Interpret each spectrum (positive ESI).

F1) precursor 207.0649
[207.0652]=100 "C11H11O4+ precursor"
[192.0415]=12 "C10H8O4+•"
[180.0735]=4
[179.0702]=36 "C10H11O3+ (loss of CO)"
[174.0313]=5 "C10H6O3+•"
[165.1135]=5
[164.0468]=30 "C9H8O3+•"
[151.0753]=19 "C9H11O2+ (loss of C2O2)"
[149.0598]=7 "C9H9O2+ (loss of C2H2O2)"
[147.0440]=27 "C9H7O2+ (loss of C2H4O2)"
[143.9967]=8
[136.0519]=10 "C8H8O2+•"
[123.0439]=4 "C7H7O2+ (loss of C4H4O2)"
[121.0648]=5 "C8H9O+ (loss of C3H2O3)"
[119.0491]=24 "C8H7O+ (loss of C3H4O3)"
[91.0542]=12 "C7H7+ (loss of C4H4O4)"
[84.9598]=19
[56.9652]=5
Identity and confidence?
The ion is C11H11O4+. Observed at 224 s.

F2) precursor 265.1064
[265.1067]=5 "C14H17O5+ precursor"
[247.0962]=11 "C14H15O4+ (loss of H2O)"
[235.0964]=6 "C13H15O4+ (loss of CH2O)"
[219.1015]=8 "C13H15O3+ (loss of CH2O2)"
[218.0905]=10
[217.0860]=44 "C13H13O3+ (loss of CH4O2)"
[206.0892]=12
[205.0859]=80 "C12H13O3+ (loss of C2H4O2)"
[203.0701]=14 "C12H11O3+ (loss of C2H6O2)"
[190.0623]=31 "C11H10O3+•"
[187.0753]=13 "C12H11O2+ (loss of C2H6O3)"
[174.0630]=13
[173.0597]=100 "C11H9O2+ (loss of C3H8O3)"
[167.0703]=22 "C9H11O3+ (loss of C5H6O2)"
[159.0806]=7 "C11H11O+ (loss of C3H6O4)"
[145.0648]=44 "C10H9O+ (loss of C4H8O4)"
[117.0698]=13 "C9H9+ (loss of C5H8O5)"
[107.0492]=5 "C7H7O+ (loss of C7H10O4)"
What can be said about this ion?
The ion is C14H17O5+. Observed at 214 s.

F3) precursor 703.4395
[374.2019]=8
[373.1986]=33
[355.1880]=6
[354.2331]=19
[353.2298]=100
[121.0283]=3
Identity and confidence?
Unknown. Observed at 230 s.

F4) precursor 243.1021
[243.1014]=100 "C15H15O3+ precursor"
[225.0914]=6 "C15H13O2+ (loss of H2O)"
[212.0848]=4
[211.0760]=4 "C14H11O2+ (loss of CH4O)"
[197.1331]=6
[197.0959]=5 "C14H13O+ (loss of CH2O2)"
[185.1535]=15
[183.0803]=6 "C13H11O+ (loss of C2H4O2)"
[165.0698]=6 "C13H9+ (loss of C2H6O3)"
[149.0598]=32 "C9H9O2+ (loss of C6H6O)"
[135.0439]=4 "C8H7O2+ (loss of C7H8O)"
[133.0648]=25 "C9H9O+ (loss of C6H6O2)"
[123.0438]=9 "C7H7O2+ (loss of C8H8O)"
[121.0648]=26 "C8H9O+ (loss of C7H6O2)"
[119.0491]=21 "C8H7O+ (loss of C7H8O2)"
[107.0491]=10 "C7H7O+ (loss of C8H8O2)"
[105.0699]=12 "C8H9+ (loss of C7H6O3)"
[91.0543]=14 "C7H7+ (loss of C8H8O3)"
Identity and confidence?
The ion is C15H15O3+. Class: Stilbenes. Observed at 231 s.

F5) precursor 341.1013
[341.1020]=71 "C19H17O6+ precursor"
[323.1275]=23
[323.0908]=26 "C19H15O5+ (loss of H2O)"
[309.0750]=45 "C18H13O5+ (loss of CH4O)"
[291.1008]=45
[281.0803]=31 "C17H13O4+ (loss of C2H4O2)"
[271.0958]=31 "C16H15O4+ (loss of C3H2O2)"
[270.0882]=31 "C16H14O4+•"
[253.0855]=25 "C16H13O3+ (loss of C3H4O3)"
[239.1065]=33 "C16H15O2+ (loss of C3H2O4)"
[189.0544]=42 "C11H9O3+ (loss of C8H8O3)"
[187.0754]=40 "C12H11O2+ (loss of C7H6O4)"
[175.0749]=24 "C11H11O2+ (loss of C8H6O4)"
[167.0702]=32 "C9H11O3+ (loss of C10H6O3)"
[161.0597]=42 "C10H9O2+ (loss of C9H8O4)"
[137.0596]=100 "C8H9O2+"
[133.0646]=31 "C9H9O+"
[55.0184]=41 "C3H3O+"
Best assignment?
The ion is C19H17O6+. Observed at 210 s.

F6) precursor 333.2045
[333.2051]=84 "C20H29O4+ precursor"
[315.1949]=55 "C20H27O3+ (loss of H2O)"
[287.1999]=83 "C19H27O2+ (loss of CH2O2)"
[269.1897]=91 "C19H25O+ (loss of CH2O2 + H2O)"
[251.1795]=36 "C19H23+ (loss of CH6O4)"
[241.1952]=32 "C18H25+ (loss of C2H4O4)"
[167.0703]=100 "C9H11O3+ (loss of C11H18O)"
[165.0910]=46 "C10H13O2+ (loss of C10H16O2)"
[147.1169]=27 "C11H15+ (loss of C9H14O4)"
[147.0804]=23 "C10H11O+ (loss of C10H18O3)"
[145.1012]=24 "C11H13+ (loss of C9H16O4)"
[137.0597]=94 "C8H9O2+ (loss of C12H20O2)"
[133.1012]=23 "C10H13+"
[121.1011]=33 "C9H13+"
[119.0855]=23 "C9H11+"
[109.1012]=42 "C8H13+"
[107.0855]=34 "C8H11+"
[95.0855]=31 "C7H11+"
What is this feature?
C20H29O4+; most likely C20H28O4 as [M+H]+. No structure assigned. Observed at 211 s.

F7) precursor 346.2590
[301.1792]=69
[283.1687]=59
[275.2001]=94 "C18H27O2+ (loss of H9NO3)"
[195.1378]=78
[173.1171]=46 "C9H17O3+ (loss of C9H19NO2)"
[159.1169]=35 "C12H15+ (loss of C6H21NO5)"
[149.1325]=38 "C11H17+ (loss of C7H19NO5)"
[133.1010]=40 "C10H13+"
[125.0959]=33 "C8H13O+"
[121.1010]=34 "C9H13+"
[121.0647]=100 "C8H9O+"
[121.0283]=33 "C7H5O2+"
[109.1012]=57 "C8H13+"
[107.0855]=58 "C8H11+"
[95.0855]=44 "C7H11+"
[93.0699]=42 "C7H9+"
[81.0700]=72 "C6H9+"
[67.0546]=40 "C5H7+"
Identity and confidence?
C18H36NO5+; most likely C18H32O5 as [M+NH4]+. No structure assigned. Class: Fatty Acyls. Observed at 217 s.

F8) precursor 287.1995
[287.2003]=35 "C19H27O2+ precursor"
[269.1895]=14 "C19H25O+ (loss of H2O)"
[241.1950]=24 "C18H25+ (loss of CH2O2)"
[228.1462]=7
[227.1431]=35 "C16H19O+ (loss of C3H8O)"
[199.1481]=11 "C15H19+ (loss of C4H8O2)"
[185.1323]=9 "C14H17+ (loss of C5H10O2)"
[171.1167]=7 "C13H15+ (loss of C6H12O2)"
[159.1169]=9 "C12H15+ (loss of C7H12O2)"
[149.0963]=10 "C10H13O+ (loss of C9H14O)"
[147.1165]=8 "C11H15+ (loss of C8H12O2)"
[147.0805]=7 "C10H11O+ (loss of C9H16O)"
[134.1046]=12
[133.1011]=100 "C10H13+ (loss of C9H14O2)"
[131.0854]=7 "C10H11+ (loss of C9H16O2)"
[121.1012]=7 "C9H13+ (loss of C10H14O2)"
[109.1013]=7 "C8H13+ (loss of C11H14O2)"
[95.0854]=8 "C7H11+ (loss of C12H16O2)"
Annotation?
The ion is C19H27O2+. Observed at 230 s.

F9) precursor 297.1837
[297.1842]=100 "C20H25O2+ precursor"
[283.1641]=3
[282.1608]=14 "C19H22O2+•"
[252.1828]=7
[251.1792]=26 "C19H23+ (loss of CH2O2)"
[237.1616]=7
[236.1558]=16 "C18H20+•"
[209.1324]=9 "C16H17+ (loss of C4H8O2)"
[195.1167]=15 "C15H15+ (loss of C5H10O2)"
[169.1011]=4 "C13H13+ (loss of C7H12O2)"
[157.1013]=5 "C12H13+ (loss of C8H12O2)"
[146.1045]=6
[145.1011]=52 "C11H13+ (loss of C9H12O2)"
[131.0855]=5 "C10H11+ (loss of C10H14O2)"
[119.0855]=4 "C9H11+ (loss of C11H14O2)"
[107.0855]=5 "C8H11+ (loss of C12H14O2)"
[95.0855]=5 "C7H11+"
[93.0699]=6 "C7H9+"
Best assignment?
The ion is C20H25O2+. Class: Prenol lipids. Observed at 226 s.

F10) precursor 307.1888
[307.1888]=69 "C18H27O4+ precursor"
[290.1827]=22
[289.1793]=97 "C18H25O3+ (loss of H2O)"
[261.1847]=61 "C17H25O2+ (loss of CH2O2)"
[244.1774]=22
[243.1742]=100 "C17H23O+ (loss of CH2O2 + H2O)"
[229.1591]=34 "C16H21O+ (loss of C2H6O3)"
[215.1797]=48 "C16H23+ (loss of C2H4O4)"
[159.1171]=24 "C12H15+ (loss of C6H12O4)"
[145.1012]=19 "C11H13+ (loss of C7H14O4)"
[133.1014]=19 "C10H13+ (loss of C8H14O4)"
[121.0648]=21 "C8H9O+ (loss of C10H18O3)"
[119.0857]=22 "C9H11+ (loss of C9H16O4)"
[109.1013]=23 "C8H13+ (loss of C10H14O4)"
[107.0855]=29 "C8H11+"
[105.0699]=24 "C8H9+"
[95.0855]=24 "C7H11+"
[81.0700]=20 "C6H9+"
Identity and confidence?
The ion is C18H27O4+. Observed at 231 s.

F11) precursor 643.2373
[418.1582]=8
[417.1537]=37 "C22H25O8+"
[387.1441]=10 "C21H23O7+"
[263.0912]=9 "C14H15O5+"
[235.0959]=9 "C13H15O4+"
[233.0806]=13 "C13H13O4+"
[225.0757]=9 "C11H13O5+"
[205.0858]=6 "C12H13O3+"
[192.0737]=5
[191.0701]=54 "C11H11O3+"
[182.0527]=8
[181.0494]=74 "C9H9O4+"
[173.0597]=22 "C11H9O2+"
[168.0735]=9
[167.0702]=100 "C9H11O3+"
[163.0753]=5 "C10H11O2+"
[161.0593]=6 "C10H9O2+"
[131.0490]=6 "C9H7O+"
Identity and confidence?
C33H39O13+; most likely C33H38O13 as [M+H]+. No structure assigned. Class: Furanoid lignans. Observed at 225 s.

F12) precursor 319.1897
[319.1891]=100 "C19H27O4+ precursor"
[301.2147]=34
[301.1787]=51 "C19H25O3+ (loss of H2O)"
[273.1845]=90 "C18H25O2+ (loss of CH2O2)"
[272.2088]=69
[255.1740]=88 "C18H23O+ (loss of CH2O2 + H2O)"
[254.1988]=34
[227.1796]=52 "C17H23+ (loss of C2H4O4)"
[193.1221]=38 "C12H17O2+ (loss of C7H10O2)"
[171.1165]=29 "C13H15+ (loss of C6H12O4)"
[147.1167]=41 "C11H15+ (loss of C8H12O4)"
[145.1011]=30 "C11H13+ (loss of C8H14O4)"
[133.1012]=30 "C10H13+ (loss of C9H14O4)"
[131.0854]=32 "C10H11+ (loss of C9H16O4)"
[115.0755]=32 "C6H11O2+"
[109.1013]=57 "C8H13+"
[95.0856]=51 "C7H11+"
[81.0700]=30 "C6H9+"
Identity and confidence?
The ion is C19H27O4+. Observed at 231 s.

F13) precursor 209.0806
[209.0810]=13 "C11H13O4+ precursor"
[181.0859]=19 "C10H13O3+ (loss of CO)"
[177.0545]=34 "C10H9O3+ (loss of CH4O)"
[153.0909]=20 "C9H13O2+ (loss of C2O2)"
[150.0639]=14
[149.0597]=100 "C9H9O2+ (loss of C2H4O2)"
[134.0362]=7
[125.0597]=18 "C7H9O2+ (loss of C4H4O2)"
[121.0647]=64 "C8H9O+ (loss of C3H4O3)"
[106.0413]=53 "C7H6O+•"
[103.0543]=10 "C8H7+ (loss of C3H6O4)"
[95.0491]=9 "C6H7O+ (loss of C5H6O3)"
[93.0699]=15 "C7H9+ (loss of C4H4O4)"
[93.0335]=28 "C6H5O+ (loss of C5H8O3)"
[91.0542]=18 "C7H7+ (loss of C4H6O4)"
[84.9598]=12
[75.0443]=8 "C3H7O2+ (loss of C8H6O2)"
[55.0183]=9 "C3H3O+ (loss of C8H10O3)"
What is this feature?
The ion is C11H13O4+. Observed at 213 s.

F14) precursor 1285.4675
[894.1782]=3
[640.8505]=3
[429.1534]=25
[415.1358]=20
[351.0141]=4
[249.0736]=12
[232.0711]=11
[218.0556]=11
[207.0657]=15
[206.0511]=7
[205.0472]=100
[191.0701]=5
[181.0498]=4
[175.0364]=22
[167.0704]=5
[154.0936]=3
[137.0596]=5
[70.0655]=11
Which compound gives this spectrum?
Unassigned. Observed at 225 s.

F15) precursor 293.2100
[275.2005]=47 "C18H27O2+ (loss of H2O)"
[275.1640]=29
[248.1720]=20
[247.1691]=100 "C16H23O2+ (loss of C2H6O)"
[229.1588]=95 "C16H21O+ (loss of C2H8O2)"
[211.1481]=34 "C16H19+ (loss of C2H10O3)"
[201.1637]=21 "C15H21+ (loss of C3H8O3)"
[159.1169]=20 "C12H15+ (loss of C6H14O3)"
[145.1010]=23 "C11H13+ (loss of C7H16O3)"
[133.1011]=25 "C10H13+ (loss of C8H16O3)"
[121.1011]=27 "C9H13+ (loss of C9H16O3)"
[119.0854]=24 "C9H11+ (loss of C9H18O3)"
[109.1012]=21 "C8H13+ (loss of C10H16O3)"
[107.0855]=35 "C8H11+ (loss of C10H18O3)"
[105.0698]=21 "C8H9+ (loss of C10H20O3)"
[95.0855]=29 "C7H11+ (loss of C11H18O3)"
[93.0699]=20 "C7H9+"
[81.0700]=30 "C6H9+"
Best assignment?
The ion is C18H29O3+. Observed at 217 s.

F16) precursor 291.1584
[291.1590]=100 "C17H23O4+ precursor"
[245.1535]=51 "C16H21O2+ (loss of CH2O2)"
[227.1434]=42 "C16H19O+ (loss of CH2O2 + H2O)"
[217.1589]=23 "C15H21O+ (loss of C2H2O3)"
[199.1480]=15 "C15H19+ (loss of C2H4O4)"
[185.1323]=14 "C14H17+ (loss of C3H6O4)"
[159.1170]=22 "C12H15+ (loss of C5H8O4)"
[157.1013]=13 "C12H13+ (loss of C5H10O4)"
[147.1168]=29 "C11H15+ (loss of C6H8O4)"
[137.0961]=43 "C9H13O+ (loss of C8H10O3)"
[123.0438]=13 "C7H7O2+ (loss of C10H16O2)"
[121.1012]=34 "C9H13+ (loss of C8H10O4)"
[109.1013]=24 "C8H13+ (loss of C9H10O4)"
[109.0649]=28 "C7H9O+ (loss of C10H14O3)"
[107.0855]=13 "C8H11+ (loss of C9H12O4)"
[97.0648]=15 "C6H9O+ (loss of C11H14O3)"
[95.0856]=17 "C7H11+ (loss of C10H12O4)"
[81.0701]=20 "C6H9+"
What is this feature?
C17H23O4+; most likely C17H22O4 as [M+H]+. No structure assigned. Observed at 215 s.
Possible structures for C17H22O4 [M+H]+ (probability): CC1(C(=O)O)CCCC2(C)C3CCC(=O)C=C3C(=O)CC12: 0.24; C=C1OC2C3C(CC(C)C4CCC(=O)C42C)OC(=O)C13C: 0.06; none of these: 0.70

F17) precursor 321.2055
[321.2034]=47 "C19H29O4+ precursor"
[303.1942]=31 "C19H27O3+ (loss of H2O)"
[285.1843]=15 "C19H25O2+ (loss of 2 H2O)"
[275.2000]=46 "C18H27O2+ (loss of CH2O2)"
[258.1932]=19
[257.1898]=100 "C18H25O+ (loss of CH2O2 + H2O)"
[229.1950]=16 "C17H25+ (loss of C2H4O4)"
[187.1482]=15 "C14H19+ (loss of C5H10O4)"
[173.1321]=15 "C13H17+ (loss of C6H12O4)"
[171.1168]=20 "C13H15+ (loss of C6H14O4)"
[159.1169]=15 "C12H15+ (loss of C7H14O4)"
[149.0962]=31 "C10H13O+ (loss of C9H16O3)"
[147.1169]=22 "C11H15+ (loss of C8H14O4)"
[145.1013]=21 "C11H13+ (loss of C8H16O4)"
[127.0754]=26 "C7H11O2+ (loss of C12H18O2)"
[121.1011]=18 "C9H13+"
[99.0804]=17 "C6H11O+"
[95.0856]=14 "C7H11+"
Best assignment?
The ion is C19H29O4+. Observed at 220 s.

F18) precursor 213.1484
[195.1379]=13 "C12H19O2+ (loss of H2O)"
[159.1168]=26 "C12H15+ (loss of 3 H2O)"
[149.1325]=52 "C11H17+ (loss of CH2O2 + H2O)"
[135.1167]=26 "C10H15+ (loss of C2H6O3)"
[133.1011]=26 "C10H13+ (loss of C2H8O3)"
[131.0855]=15 "C10H11+ (loss of C2H10O3)"
[121.1011]=18 "C9H13+ (loss of C3H8O3)"
[117.0697]=14 "C9H9+ (loss of C3H12O3)"
[107.0855]=34 "C8H11+ (loss of C4H10O3)"
[97.0648]=15 "C6H9O+ (loss of C6H12O2)"
[95.0855]=30 "C7H11+ (loss of C5H10O3)"
[93.0699]=66 "C7H9+ (loss of C5H12O3)"
[91.0542]=17 "C7H7+ (loss of C5H14O3)"
[83.0856]=27 "C6H11+ (loss of C6H10O3)"
[81.0700]=100 "C6H9+ (loss of C6H12O3)"
[79.0544]=24 "C6H7+ (loss of C6H14O3)"
[69.0702]=22 "C5H9+ (loss of C7H12O3)"
[67.0546]=63 "C5H7+ (loss of C7H14O3)"
What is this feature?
The ion is C12H21O3+. Observed at 229 s.

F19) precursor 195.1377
[195.1375]=32 "C12H19O2+ precursor"
[177.1272]=15 "C12H17O+ (loss of H2O)"
[159.1167]=23 "C12H15+ (loss of 2 H2O)"
[149.1324]=31 "C11H17+ (loss of CH2O2)"
[135.1167]=38 "C10H15+ (loss of C2H4O2)"
[133.1010]=39 "C10H13+ (loss of C2H6O2)"
[131.0854]=16 "C10H11+ (loss of C2H8O2)"
[121.1011]=14 "C9H13+ (loss of C3H6O2)"
[117.0698]=15 "C9H9+ (loss of C3H10O2)"
[107.0854]=30 "C8H11+ (loss of C4H8O2)"
[95.0854]=30 "C7H11+ (loss of C5H8O2)"
[93.0698]=66 "C7H9+ (loss of C5H10O2)"
[91.0542]=28 "C7H7+ (loss of C5H12O2)"
[83.0856]=16 "C6H11+ (loss of C6H8O2)"
[81.0700]=100 "C6H9+ (loss of C6H10O2)"
[79.0544]=30 "C6H7+ (loss of C6H12O2)"
[69.0701]=20 "C5H9+ (loss of C7H10O2)"
[67.0545]=61 "C5H7+ (loss of C7H12O2)"
What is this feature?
The ion is C12H19O2+. Observed at 229 s.

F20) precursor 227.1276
[227.1278]=99 "C12H19O4+ precursor"
[209.1171]=6 "C12H17O3+ (loss of H2O)"
[181.1222]=19 "C11H17O2+ (loss of CH2O2)"
[164.1152]=13
[163.1118]=100 "C11H15O+ (loss of CH2O2 + H2O)"
[145.1011]=31 "C11H13+ (loss of CH6O4)"
[136.1202]=7
[135.1167]=64 "C10H15+ (loss of C2H4O4)"
[121.1011]=15 "C9H13+ (loss of C3H6O4)"
[119.0856]=9 "C9H11+ (loss of C3H8O4)"
[107.0855]=19 "C8H11+ (loss of C4H8O4)"
[107.0490]=7 "C7H7O+ (loss of C5H12O3)"
[95.0855]=30 "C7H11+ (loss of C5H8O4)"
[93.0699]=20 "C7H9+ (loss of C5H10O4)"
[83.0856]=8 "C6H11+ (loss of C6H8O4)"
[81.0700]=12 "C6H9+ (loss of C6H10O4)"
[79.0544]=11 "C6H7+ (loss of C6H12O4)"
[67.0545]=6 "C5H7+ (loss of C7H12O4)"
What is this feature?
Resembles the [M+H]+ spectrum of Dodecanedioic acid (O=C(O)CCCCCCCCCCC(=O)O, m/z 231.1591); the precursor differs by -H4. Likely C12H18O4, observed as [M+H]+. The formula is firmer than the structure. Observed at 200 s.

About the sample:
Source: Mus musculus
Instrument: Q Exactive
Study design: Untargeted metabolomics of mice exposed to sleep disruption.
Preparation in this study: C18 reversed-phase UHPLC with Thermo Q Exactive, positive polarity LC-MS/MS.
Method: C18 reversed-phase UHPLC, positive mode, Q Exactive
Treatment: sleep disruption (group not specified)
Strain: C57BL/6N
Title: ONR MouseStudy
Repository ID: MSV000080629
